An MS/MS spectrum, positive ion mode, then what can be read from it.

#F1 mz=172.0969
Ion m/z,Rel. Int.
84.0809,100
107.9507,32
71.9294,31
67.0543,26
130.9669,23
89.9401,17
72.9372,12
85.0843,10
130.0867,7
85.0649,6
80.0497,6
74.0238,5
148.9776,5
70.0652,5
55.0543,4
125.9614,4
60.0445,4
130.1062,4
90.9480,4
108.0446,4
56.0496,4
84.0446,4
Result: Composition C8H14NO3+; not identified further. (p = 0.99). Eluted at 1.7 min.
Fragment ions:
- 130.0867 C6H12NO2+
- 85.0649 C5H9O+
- 84.0809 C5H10N+
- 80.0497 C5H6N+
- 74.0238 C2H4NO2+
- 70.0652 C4H8N+
- 67.0543 C5H7+
- 60.0445 C2H6NO+
- 55.0543 C4H7+

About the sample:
Species: Amycolatopsis japonicum
Instrument: Orbitrap ID-X
Preparation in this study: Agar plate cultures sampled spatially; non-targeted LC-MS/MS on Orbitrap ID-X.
Setting: agar plate
Genotype: EDDS gene deletion mutant
Data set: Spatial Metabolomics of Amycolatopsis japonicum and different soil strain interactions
